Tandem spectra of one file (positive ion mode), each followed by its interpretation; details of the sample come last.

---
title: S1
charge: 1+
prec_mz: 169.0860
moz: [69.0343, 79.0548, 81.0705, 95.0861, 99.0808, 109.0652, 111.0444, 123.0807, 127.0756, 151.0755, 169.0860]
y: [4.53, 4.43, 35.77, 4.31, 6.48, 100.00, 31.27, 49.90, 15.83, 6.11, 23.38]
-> Ion C9H13O3+, likely [M+H]+ of C9H12O3; structure open. (p = 0.82). RT = 4.3 min.
Candidates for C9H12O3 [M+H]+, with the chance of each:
10% 3,5-dimethyl-5-(2-oxopropyl)furan-2-one, CC(=O)CC1(C)C=C(C)C(=O)O1
8% 3-methyl-2-(3-oxobutyl)-2H-furan-5-one, CC(=O)CCC1OC(=O)C=C1C
4% CC(=O)CC1(C)OC(C)=CC1=O (in silico)
78% none of these
Assigned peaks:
169.0860 = precursor
151.0755 = C9H11O2+
127.0756 = C7H11O2+
111.0444 = C6H7O2+
109.0652 = C7H9O+
99.0808 = C6H11O+
95.0861 = C7H11+
81.0705 = C6H9+
79.0548 = C6H7+
69.0343 = C4H5O+

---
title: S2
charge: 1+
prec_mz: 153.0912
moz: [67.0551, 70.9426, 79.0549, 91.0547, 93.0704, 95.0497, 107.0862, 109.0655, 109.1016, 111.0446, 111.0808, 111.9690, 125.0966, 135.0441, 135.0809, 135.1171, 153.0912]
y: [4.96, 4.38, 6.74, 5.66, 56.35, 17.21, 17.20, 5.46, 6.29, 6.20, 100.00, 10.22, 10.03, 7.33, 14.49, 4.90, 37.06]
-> Composition C9H13O2+; not identified further. (p = 1.00). RT = 4.0 min.
Assigned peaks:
153.0912 = precursor
135.0809 = C9H11O+
125.0966 = C8H13O+
111.0808 = C7H11O+
111.0446 = C6H7O2+
109.1016 = C8H13+
109.0655 = C7H9O+
107.0862 = C8H11+
95.0497 = C6H7O+
93.0704 = C7H9+
91.0547 = C7H7+
79.0549 = C6H7+
67.0551 = C5H7+

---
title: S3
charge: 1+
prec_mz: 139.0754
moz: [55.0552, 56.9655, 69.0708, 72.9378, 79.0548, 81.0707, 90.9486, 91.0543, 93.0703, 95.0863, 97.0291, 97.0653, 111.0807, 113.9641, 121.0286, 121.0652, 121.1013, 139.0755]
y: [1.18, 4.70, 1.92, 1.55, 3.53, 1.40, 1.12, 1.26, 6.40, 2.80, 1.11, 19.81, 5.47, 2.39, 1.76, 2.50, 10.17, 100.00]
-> Composition C8H11O2+; not identified further. (p = 1.00). RT = 4.4 min.
Candidates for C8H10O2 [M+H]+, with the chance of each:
9% 2-Acetyl-3,5-dimethylfuran, CC(=O)c1oc(C)cc1C
7% 3-Acetyl-2,5-dimethylfuran, CC(=O)c1cc(C)oc1C
4% 1-(4,5-dimethylfuran-2-yl)ethanone, CC(=O)c1cc(C)c(C)o1
3% [(E)-hex-2-en-4-ynyl] acetate, CC#CC=CCOC(C)=O
77% none of these
Assigned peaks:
139.0755 = precursor
121.0652 = C8H9O+
111.0807 = C7H11O+
97.0653 = C6H9O+
97.0291 = C5H5O2+
95.0863 = C7H11+
93.0703 = C7H9+
91.0543 = C7H7+
81.0707 = C6H9+
79.0548 = C6H7+
69.0708 = C5H9+
55.0552 = C4H7+

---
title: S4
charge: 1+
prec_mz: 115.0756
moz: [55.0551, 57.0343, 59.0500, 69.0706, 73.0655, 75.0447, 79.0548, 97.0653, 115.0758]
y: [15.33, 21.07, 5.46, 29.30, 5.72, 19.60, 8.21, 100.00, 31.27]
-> Ion C6H11O2+, likely [M+H]+ of C6H10O2; structure open. (p = 0.91). RT = 5.5 min.
Candidates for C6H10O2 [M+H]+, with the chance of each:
34% Hexane-2,5-dione, CC(=O)CCC(C)=O
3% 4-hydroxyhex-3-en-2-one, CCC(O)=CC(C)=O
63% none of these
Assigned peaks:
115.0758 = precursor
97.0653 = C6H9O+
79.0548 = C6H7+
75.0447 = C3H7O2+
73.0655 = C4H9O+
69.0706 = C5H9+
59.0500 = C3H7O+
57.0343 = C3H5O+
55.0551 = C4H7+

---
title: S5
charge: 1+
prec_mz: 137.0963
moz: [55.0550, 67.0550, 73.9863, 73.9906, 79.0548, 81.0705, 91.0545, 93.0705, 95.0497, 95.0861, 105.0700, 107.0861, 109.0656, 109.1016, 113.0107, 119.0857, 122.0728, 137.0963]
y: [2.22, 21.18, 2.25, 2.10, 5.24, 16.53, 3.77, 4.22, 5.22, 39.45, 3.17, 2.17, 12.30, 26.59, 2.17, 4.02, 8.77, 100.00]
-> Composition C9H13O+; not identified further. (p = 1.00). RT = 5.3 min.
Assigned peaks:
137.0963 = precursor
122.0728 = C8H10O+•
119.0857 = C9H11+
109.1016 = C8H13+
109.0656 = C7H9O+
107.0861 = C8H11+
105.0700 = C8H9+
95.0861 = C7H11+
95.0497 = C6H7O+
93.0705 = C7H9+
91.0545 = C7H7+
81.0705 = C6H9+
79.0548 = C6H7+
67.0550 = C5H7+
55.0550 = C4H7+

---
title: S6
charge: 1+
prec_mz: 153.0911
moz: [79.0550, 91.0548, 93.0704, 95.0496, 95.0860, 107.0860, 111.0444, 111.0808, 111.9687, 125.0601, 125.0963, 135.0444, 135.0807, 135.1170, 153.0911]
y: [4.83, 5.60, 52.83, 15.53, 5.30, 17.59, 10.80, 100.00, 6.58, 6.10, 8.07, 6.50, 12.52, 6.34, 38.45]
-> Composition C9H13O2+; not identified further. (p = 1.00). RT = 4.4 min.
Assigned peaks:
153.0911 = precursor
135.0807 = C9H11O+
125.0963 = C8H13O+
125.0601 = C7H9O2+
111.0808 = C7H11O+
111.0444 = C6H7O2+
107.0860 = C8H11+
95.0860 = C7H11+
95.0496 = C6H7O+
93.0704 = C7H9+
91.0548 = C7H7+
79.0550 = C6H7+

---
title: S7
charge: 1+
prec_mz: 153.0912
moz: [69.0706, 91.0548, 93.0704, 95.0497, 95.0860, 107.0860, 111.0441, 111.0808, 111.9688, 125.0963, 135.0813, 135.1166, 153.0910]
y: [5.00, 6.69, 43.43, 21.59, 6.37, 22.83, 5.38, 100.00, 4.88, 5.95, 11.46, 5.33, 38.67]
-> Composition C9H13O2+; not identified further. (p = 1.00). RT = 5.5 min.
Assigned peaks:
153.0910 = precursor
135.0813 = C9H11O+
125.0963 = C8H13O+
111.0808 = C7H11O+
111.0441 = C6H7O2+
107.0860 = C8H11+
95.0860 = C7H11+
95.0497 = C6H7O+
93.0704 = C7H9+
91.0548 = C7H7+
69.0706 = C5H9+

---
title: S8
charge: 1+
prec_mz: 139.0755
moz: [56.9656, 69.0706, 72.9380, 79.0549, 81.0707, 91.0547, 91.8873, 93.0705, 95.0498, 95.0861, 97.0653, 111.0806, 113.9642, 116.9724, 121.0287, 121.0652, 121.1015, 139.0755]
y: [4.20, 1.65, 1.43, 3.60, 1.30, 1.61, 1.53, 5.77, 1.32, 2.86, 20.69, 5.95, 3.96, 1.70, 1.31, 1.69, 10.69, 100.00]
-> Composition C8H11O2+; not identified further. (p = 1.00). RT = 4.0 min.
Candidates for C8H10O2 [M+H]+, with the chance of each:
9% 2-Acetyl-3,5-dimethylfuran, CC(=O)c1oc(C)cc1C
7% 3-Acetyl-2,5-dimethylfuran, CC(=O)c1cc(C)oc1C
4% 1-(4,5-dimethylfuran-2-yl)ethanone, CC(=O)c1cc(C)c(C)o1
3% [(E)-hex-2-en-4-ynyl] acetate, CC#CC=CCOC(C)=O
77% none of these
Assigned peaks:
139.0755 = precursor
121.0652 = C8H9O+
111.0806 = C7H11O+
97.0653 = C6H9O+
95.0861 = C7H11+
95.0498 = C6H7O+
93.0705 = C7H9+
91.0547 = C7H7+
81.0707 = C6H9+
79.0549 = C6H7+
69.0706 = C5H9+

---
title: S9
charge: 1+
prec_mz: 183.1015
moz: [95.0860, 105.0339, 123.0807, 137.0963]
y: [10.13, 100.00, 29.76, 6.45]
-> Composition C10H15O3+; not identified further. (p = 1.00). RT = 5.2 min.
Assigned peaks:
137.0963 = C9H13O+
105.0339 = C7H5O+
95.0860 = C7H11+

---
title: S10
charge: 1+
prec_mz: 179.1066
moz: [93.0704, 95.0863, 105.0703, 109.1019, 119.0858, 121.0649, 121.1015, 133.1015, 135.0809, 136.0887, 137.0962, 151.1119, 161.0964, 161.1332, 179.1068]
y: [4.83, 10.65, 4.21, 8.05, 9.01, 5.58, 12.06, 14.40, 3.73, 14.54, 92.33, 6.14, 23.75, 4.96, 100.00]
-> Ion C11H15O2+, likely [M+H]+ of C11H14O2; structure open. Likely class: Organooxygen compounds. (p = 0.84). RT = 4.8 min.
Candidates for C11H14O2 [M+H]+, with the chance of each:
16% 3-acetyl-2,4,4-trimethylcyclohexa-2,5-dien-1-one, CC(=O)C1=C(C)C(=O)C=CC1(C)C
10% 2,6-dimethyl-6-(2-oxopropyl)cyclohexa-2,4-dien-1-one, CC(=O)CC1(C)C=CC=C(C)C1=O
7% 5-acetyl-4,6,6-trimethylcyclohexa-2,4-dien-1-one, CC(=O)C1=C(C)C=CC(=O)C1(C)C
67% none of these
Assigned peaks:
179.1068 = precursor
161.0964 = C11H13O+
151.1119 = C10H15O+
137.0962 = C9H13O+
136.0887 = C9H12O+•
135.0809 = C9H11O+
133.1015 = C10H13+
121.1015 = C9H13+
121.0649 = C8H9O+
119.0858 = C9H11+
109.1019 = C8H13+
105.0703 = C8H9+
95.0863 = C7H11+
93.0704 = C7H9+

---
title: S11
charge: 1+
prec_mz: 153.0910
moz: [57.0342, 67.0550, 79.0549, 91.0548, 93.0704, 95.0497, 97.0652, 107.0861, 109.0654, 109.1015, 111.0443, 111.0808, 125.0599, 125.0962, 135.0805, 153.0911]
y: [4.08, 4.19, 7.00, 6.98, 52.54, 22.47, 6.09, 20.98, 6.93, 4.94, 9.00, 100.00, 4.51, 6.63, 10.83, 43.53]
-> Composition C9H13O2+; not identified further. (p = 1.00). RT = 5.1 min.
Assigned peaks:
153.0911 = precursor
135.0805 = C9H11O+
125.0962 = C8H13O+
125.0599 = C7H9O2+
111.0808 = C7H11O+
111.0443 = C6H7O2+
109.1015 = C8H13+
109.0654 = C7H9O+
107.0861 = C8H11+
97.0652 = C6H9O+
95.0497 = C6H7O+
93.0704 = C7H9+
91.0548 = C7H7+
79.0549 = C6H7+
67.0550 = C5H7+
57.0342 = C3H5O+

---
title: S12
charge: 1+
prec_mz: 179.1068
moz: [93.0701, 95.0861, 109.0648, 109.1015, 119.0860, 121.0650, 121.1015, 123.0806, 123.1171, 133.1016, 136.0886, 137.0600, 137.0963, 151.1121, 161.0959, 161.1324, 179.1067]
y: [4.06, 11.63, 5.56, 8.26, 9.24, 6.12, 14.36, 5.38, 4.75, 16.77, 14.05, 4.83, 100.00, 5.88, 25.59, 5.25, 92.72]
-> Ion C11H15O2+, likely [M+H]+ of C11H14O2; structure open. (p = 0.84). RT = 5.2 min.
Candidates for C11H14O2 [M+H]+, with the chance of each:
16% 3-acetyl-2,4,4-trimethylcyclohexa-2,5-dien-1-one, CC(=O)C1=C(C)C(=O)C=CC1(C)C
10% 2,6-dimethyl-6-(2-oxopropyl)cyclohexa-2,4-dien-1-one, CC(=O)CC1(C)C=CC=C(C)C1=O
7% 5-acetyl-4,6,6-trimethylcyclohexa-2,4-dien-1-one, CC(=O)C1=C(C)C=CC(=O)C1(C)C
67% none of these
Assigned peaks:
179.1067 = precursor
161.0959 = C11H13O+
151.1121 = C10H15O+
137.0963 = C9H13O+
137.0600 = C8H9O2+
136.0886 = C9H12O+•
133.1016 = C10H13+
123.1171 = C9H15+
121.1015 = C9H13+
121.0650 = C8H9O+
119.0860 = C9H11+
109.1015 = C8H13+
109.0648 = C7H9O+
95.0861 = C7H11+
93.0701 = C7H9+

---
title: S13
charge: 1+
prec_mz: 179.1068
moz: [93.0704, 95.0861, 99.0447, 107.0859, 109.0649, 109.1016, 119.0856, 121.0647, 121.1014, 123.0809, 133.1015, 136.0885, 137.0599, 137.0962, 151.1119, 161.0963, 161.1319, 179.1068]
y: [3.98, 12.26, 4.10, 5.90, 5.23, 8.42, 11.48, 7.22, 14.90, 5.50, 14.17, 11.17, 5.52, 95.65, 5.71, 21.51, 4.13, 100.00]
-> Composition C11H15O2+; not identified further. (p = 1.00). RT = 5.5 min.
Assigned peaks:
179.1068 = precursor
161.0963 = C11H13O+
151.1119 = C10H15O+
137.0962 = C9H13O+
137.0599 = C8H9O2+
136.0885 = C9H12O+•
133.1015 = C10H13+
121.1014 = C9H13+
121.0647 = C8H9O+
119.0856 = C9H11+
109.1016 = C8H13+
109.0649 = C7H9O+
107.0859 = C8H11+
99.0447 = C5H7O2+
95.0861 = C7H11+
93.0704 = C7H9+

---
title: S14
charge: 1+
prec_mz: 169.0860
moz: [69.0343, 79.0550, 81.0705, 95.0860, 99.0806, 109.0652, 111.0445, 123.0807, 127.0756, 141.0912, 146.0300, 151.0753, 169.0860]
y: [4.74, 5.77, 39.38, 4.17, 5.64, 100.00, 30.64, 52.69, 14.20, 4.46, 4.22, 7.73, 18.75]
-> Composition C9H13O3+; not identified further. (p = 1.00). RT = 4.7 min.
Assigned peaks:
169.0860 = precursor
151.0753 = C9H11O2+
141.0912 = C8H13O2+
127.0756 = C7H11O2+
111.0445 = C6H7O2+
109.0652 = C7H9O+
99.0806 = C6H11O+
95.0860 = C7H11+
81.0705 = C6H9+
79.0550 = C6H7+
69.0343 = C4H5O+

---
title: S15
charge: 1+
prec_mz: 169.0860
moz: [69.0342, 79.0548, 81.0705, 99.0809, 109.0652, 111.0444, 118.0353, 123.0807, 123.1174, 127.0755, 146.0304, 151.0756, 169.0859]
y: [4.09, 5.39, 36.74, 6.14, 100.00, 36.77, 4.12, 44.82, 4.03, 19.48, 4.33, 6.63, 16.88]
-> Composition C9H13O3+; not identified further. (p = 1.00). RT = 5.0 min.
Assigned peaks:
169.0859 = precursor
151.0756 = C9H11O2+
127.0755 = C7H11O2+
111.0444 = C6H7O2+
109.0652 = C7H9O+
99.0809 = C6H11O+
81.0705 = C6H9+
79.0548 = C6H7+
69.0342 = C4H5O+

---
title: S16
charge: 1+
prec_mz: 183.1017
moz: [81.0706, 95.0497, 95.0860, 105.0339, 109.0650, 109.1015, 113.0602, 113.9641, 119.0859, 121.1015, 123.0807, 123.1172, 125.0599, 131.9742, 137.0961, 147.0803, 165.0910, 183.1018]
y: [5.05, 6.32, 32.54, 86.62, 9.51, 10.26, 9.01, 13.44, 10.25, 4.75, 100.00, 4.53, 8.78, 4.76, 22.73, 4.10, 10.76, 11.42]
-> Ion C10H15O3+, likely [M+H]+ of C10H14O3; structure open. (p = 0.76). RT = 4.9 min.
Assigned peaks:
183.1018 = precursor
165.0910 = C10H13O2+
147.0803 = C10H11O+
137.0961 = C9H13O+
125.0599 = C7H9O2+
121.1015 = C9H13+
119.0859 = C9H11+
113.0602 = C6H9O2+
109.1015 = C8H13+
109.0650 = C7H9O+
105.0339 = C7H5O+
95.0860 = C7H11+
95.0497 = C6H7O+
81.0706 = C6H9+

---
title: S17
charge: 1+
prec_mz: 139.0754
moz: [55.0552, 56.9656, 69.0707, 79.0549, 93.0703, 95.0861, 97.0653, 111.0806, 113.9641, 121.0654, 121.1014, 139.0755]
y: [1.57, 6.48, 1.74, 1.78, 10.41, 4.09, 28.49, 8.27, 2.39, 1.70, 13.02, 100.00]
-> Composition C8H11O2+; not identified further. (p = 1.00). RT = 5.0 min.
Candidates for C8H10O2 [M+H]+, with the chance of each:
9% 2-Acetyl-3,5-dimethylfuran, CC(=O)c1oc(C)cc1C
7% 3-Acetyl-2,5-dimethylfuran, CC(=O)c1cc(C)oc1C
4% 1-(4,5-dimethylfuran-2-yl)ethanone, CC(=O)c1cc(C)c(C)o1
3% [(E)-hex-2-en-4-ynyl] acetate, CC#CC=CCOC(C)=O
77% none of these
Assigned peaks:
139.0755 = precursor
121.0654 = C8H9O+
111.0806 = C7H11O+
97.0653 = C6H9O+
95.0861 = C7H11+
93.0703 = C7H9+
79.0549 = C6H7+
69.0707 = C5H9+
55.0552 = C4H7+

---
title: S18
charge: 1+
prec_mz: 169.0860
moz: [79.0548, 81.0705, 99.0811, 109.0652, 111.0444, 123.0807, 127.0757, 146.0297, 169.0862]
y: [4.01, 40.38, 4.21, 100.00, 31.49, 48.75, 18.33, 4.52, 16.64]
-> Composition C9H13O3+; not identified further. (p = 1.00). RT = 4.0 min.
Assigned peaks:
169.0862 = precursor
127.0757 = C7H11O2+
111.0444 = C6H7O2+
109.0652 = C7H9O+
99.0811 = C6H11O+
81.0705 = C6H9+
79.0548 = C6H7+

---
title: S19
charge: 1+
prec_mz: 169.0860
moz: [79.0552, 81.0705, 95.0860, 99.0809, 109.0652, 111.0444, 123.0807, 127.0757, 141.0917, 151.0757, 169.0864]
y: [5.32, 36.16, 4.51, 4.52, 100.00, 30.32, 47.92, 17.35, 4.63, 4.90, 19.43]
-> Composition C9H13O3+; not identified further. (p = 1.00). RT = 5.3 min.
Assigned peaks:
169.0864 = precursor
151.0757 = C9H11O2+
141.0917 = C8H13O2+
127.0757 = C7H11O2+
111.0444 = C6H7O2+
109.0652 = C7H9O+
99.0809 = C6H11O+
95.0860 = C7H11+
81.0705 = C6H9+
79.0552 = C6H7+

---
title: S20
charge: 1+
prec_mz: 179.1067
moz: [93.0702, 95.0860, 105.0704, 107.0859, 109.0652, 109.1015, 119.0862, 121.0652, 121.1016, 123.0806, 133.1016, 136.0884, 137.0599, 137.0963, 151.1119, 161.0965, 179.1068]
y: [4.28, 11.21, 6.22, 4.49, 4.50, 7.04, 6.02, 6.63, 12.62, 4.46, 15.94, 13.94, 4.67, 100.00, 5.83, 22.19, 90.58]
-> Ion C11H15O2+, likely [M+H]+ of C11H14O2; structure open. (p = 0.84). RT = 4.5 min.
Candidates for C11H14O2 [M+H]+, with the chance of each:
16% 3-acetyl-2,4,4-trimethylcyclohexa-2,5-dien-1-one, CC(=O)C1=C(C)C(=O)C=CC1(C)C
10% 2,6-dimethyl-6-(2-oxopropyl)cyclohexa-2,4-dien-1-one, CC(=O)CC1(C)C=CC=C(C)C1=O
7% 5-acetyl-4,6,6-trimethylcyclohexa-2,4-dien-1-one, CC(=O)C1=C(C)C=CC(=O)C1(C)C
67% none of these
Assigned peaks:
179.1068 = precursor
161.0965 = C11H13O+
151.1119 = C10H15O+
137.0963 = C9H13O+
137.0599 = C8H9O2+
136.0884 = C9H12O+•
133.1016 = C10H13+
121.1016 = C9H13+
121.0652 = C8H9O+
119.0862 = C9H11+
109.1015 = C8H13+
109.0652 = C7H9O+
107.0859 = C8H11+
105.0704 = C8H9+
95.0860 = C7H11+
93.0702 = C7H9+

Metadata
Acquired on: Q Exactive
Preparation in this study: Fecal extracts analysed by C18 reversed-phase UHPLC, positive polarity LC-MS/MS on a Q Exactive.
Run details: method: C18 RP-UHPLC, positive LC-MS/MS, Q Exactive; run type: standard; material: standard mix
Data set: SEED - Hyperbaric Follow-Up Nov 2020
MassIVE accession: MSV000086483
